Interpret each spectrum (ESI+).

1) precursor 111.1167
(55.055,14)[C4H7+]  (56.987,6)  (69.070,100)[C5H9+]  (85.977,7)  (88.005,14)  (89.002,8)
(91.054,10)  (93.070,11)  (97.010,14)  (104.860,8)
Which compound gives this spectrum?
Ion formula C8H15+; adduct and structure open. Estimated probability 1.00. Retention 9.3 min.

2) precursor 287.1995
(85.065,20)[C5H9O+]  (95.086,18)[C7H11+]  (131.085,100)[C10H11+]  (133.101,94)[C10H13+]  (135.117,19)[C10H15+]  (145.101,56)[C11H13+]
(147.081,18)[C10H11O+]  (157.101,37)[C12H13+]  (171.116,25)[C13H15+]  (195.116,58)  (211.148,36)[C16H19+]  (227.179,21)[C17H23+]
(251.179,48)[C19H23+]  (269.189,19)[C19H25O+]
What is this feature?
Ion formula C19H27O2+; adduct and structure open. Estimated probability 0.99. Retention 9.1 min.

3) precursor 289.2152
(85.065,12)[C5H9O+]  (95.086,37)[C7H11+]  (109.101,25)[C8H13+]  (119.086,73)[C9H11+]  (133.065,12)[C9H9O+]  (135.080,26)[C9H11O+]
(147.081,14)[C10H11O+]  (159.117,12)[C12H15+]  (175.076,13)[C11H11O2+]  (214.130,14)  (215.143,15)[C15H19O+]  (228.146,31)
(271.205,49)[C19H27O+]  (289.216,100)[C19H29O2+ (precursor)]
Best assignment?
Ion formula C19H29O2+; adduct and structure open. Estimated probability 1.00. Retention 9.5 min.

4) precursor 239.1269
(59.050,41)[C3H7O+]  (81.070,4)[C6H9+]  (89.060,5)[C4H9O2+]  (95.086,6)[C7H11+]  (103.075,16)[C5H11O2+]  (105.034,100)[C7H5O+]
(109.101,5)[C8H13+]  (119.085,5)[C9H11+]  (149.059,5)[C9H9O2+]  (157.101,12)[C12H13+]  (163.075,85)[C10H11O2+]  (164.078,5)
(183.117,6)  (197.131,5)
What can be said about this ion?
C13H19O4+; most likely C13H18O4 as [M+H]+. No structure assigned. Estimated probability 0.96. Retention 9.1 min.
Candidates for C13H18O4 [M+H]+, with the chance of each: 2-[2-(2-methoxyethoxy)ethoxy]-1-phenylethanone, COCCOCCOCC(=O)c1ccccc1: 0.14; 1-(2-hydroxypropoxy)propan-2-yl benzoate, CC(O)COCC(C)OC(=O)c1ccccc1: 0.09; none of these: 0.77

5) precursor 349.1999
(77.023,57)[C2H5O3+]  (95.086,38)[C7H11+]  (109.101,43)[C8H13+]  (121.101,100)[C9H13+]  (147.080,51)[C10H11O+]  (149.096,47)[C10H13O+]
(243.211,39)[C18H27+]  (253.195,37)[C19H25+]  (257.189,77)[C18H25O+]  (269.190,61)[C19H25O+]  (271.204,51)[C19H27O+]  (285.185,56)[C19H25O2+]
(287.200,66)[C19H27O2+]  (331.188,51)
Best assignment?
Ion formula C20H29O5+; adduct and structure open. Estimated probability 1.00. Retention 9.1 min.

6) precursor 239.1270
(59.050,42)[C3H7O+]  (81.070,5)[C6H9+]  (89.060,3)  (91.054,9)[C7H7+]  (103.075,5)[C5H11O2+]  (105.034,100)[C7H5O+]
(106.037,4)  (109.101,4)  (147.116,4)  (149.059,4)  (155.085,5)[C12H11+]  (163.075,77)[C10H11O2+]
(197.132,5)  (221.134,4)
Best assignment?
C13H19O4+; most likely C13H18O4 as [M+H]+. No structure assigned. Estimated probability 0.97. Retention 9.3 min.
Candidates for C13H18O4 [M+H]+, with the chance of each: 2-[2-(2-methoxyethoxy)ethoxy]-1-phenylethanone, COCCOCCOCC(=O)c1ccccc1: 0.14; 1-(2-hydroxypropoxy)propan-2-yl benzoate, CC(O)COCC(C)OC(=O)c1ccccc1: 0.09; none of these: 0.77

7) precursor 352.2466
(81.070,27)[C6H9+]  (93.070,24)[C7H9+]  (95.086,49)[C7H11+]  (107.085,28)[C8H11+]  (109.101,26)[C8H13+]  (121.101,27)[C9H13+]
(133.101,24)[C10H13+]  (173.131,32)[C13H17+]  (201.163,39)[C15H21+]  (243.210,49)[C18H27+]  (253.194,66)[C19H25+]  (271.204,100)[C19H27O+]
(299.199,37)[C20H27O2+]  (317.209,41)
Identity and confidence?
C20H34NO4+; most likely C20H30O4 as [M+NH4]+. No structure assigned. Estimated probability 0.96. Retention 9.3 min.
Candidates for C20H30O4 [M+NH4]+, with the chance of each: CC12CCC3(C1)C(=O)CC1C(C)(C(=O)O)CCCC1(C)C3C(O)C2: 0.06; CC12CCOC1C1C(=O)CC3C(C)(C(=O)O)CCCC3(C)C1CC2: 0.05; none of these: 0.89

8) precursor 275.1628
(133.101,8)[C10H13+]  (147.080,27)[C10H11O+]  (147.117,8)[C11H15+]  (171.116,17)[C13H15+]  (187.148,20)[C14H19+]  (197.133,9)[C15H17+]
(199.111,100)[C14H15O+]  (200.115,7)  (215.106,26)[C14H15O2+]  (229.159,19)[C16H21O+]  (229.195,8)  (239.143,10)[C17H19O+]
(257.153,29)[C17H21O2+]  (275.163,33)[C17H23O3+ (precursor)]
Which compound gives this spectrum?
Ion formula C17H23O3+; adduct and structure open. Estimated probability 0.99. Retention 9.1 min.

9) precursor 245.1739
(67.055,7)[C5H7+]  (69.070,19)[C5H9+]  (81.070,9)[C6H9+]  (95.086,23)[C7H11+]  (97.065,17)[C6H9O+]  (107.086,22)[C8H11+]
(111.080,8)[C7H11O+]  (121.101,15)[C9H13+]  (133.101,17)[C10H13+]  (135.116,100)[C10H15+]  (145.101,9)[C11H13+]  (153.127,58)[C10H17O+]
(163.111,20)[C11H15O+]  (185.132,8)
What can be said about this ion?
C13H25O4+; most likely C13H24O4 as [M+H]+. No structure assigned. Estimated probability 0.96. Retention 9.2 min.

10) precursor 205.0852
(57.071,10)[C4H9+]  (69.070,9)[C5H9+]  (87.044,15)[C4H7O2+]  (107.049,19)[C7H7O+]  (109.101,6)  (121.064,14)[C8H9O+]
(149.023,100)[C8H5O3+]  (187.148,5)
Best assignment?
Ion formula C12H13O3+; adduct and structure open. Estimated probability 1.00. Retention 9.4 min.

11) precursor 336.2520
(69.070,37)[C5H9+]  (95.086,14)[C7H11+]  (109.101,31)[C8H13+]  (111.117,59)[C8H15+]  (131.085,88)[C10H11+]  (145.101,57)[C11H13+]
(159.116,19)[C12H15+]  (173.132,22)[C13H17+]  (212.151,14)  (254.198,66)  (255.210,100)[C19H27+]  (256.214,15)
(301.215,78)[C20H29O2+]  (302.217,17)
What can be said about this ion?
C20H34NO3+; most likely C20H30O3 as [M+NH4]+. No structure assigned. Estimated probability 0.98. Retention 9.3 min.

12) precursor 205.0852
(57.070,11)[C4H9+]  (87.044,17)[C4H7O2+]  (121.101,3)  (149.023,100)[C8H5O3+]
Best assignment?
Ion formula C12H13O3+; adduct and structure open. Estimated probability 1.00. Retention 9.2 min.

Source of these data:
The study covers: Bacteria, Fungi
Mass spectrometer: Q Exactive Plus
Preparation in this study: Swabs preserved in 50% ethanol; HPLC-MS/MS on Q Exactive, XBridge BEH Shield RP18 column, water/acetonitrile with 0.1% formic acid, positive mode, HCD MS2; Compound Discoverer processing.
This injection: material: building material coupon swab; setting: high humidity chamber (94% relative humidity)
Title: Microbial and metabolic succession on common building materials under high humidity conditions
Tags: metabolomics, built environment
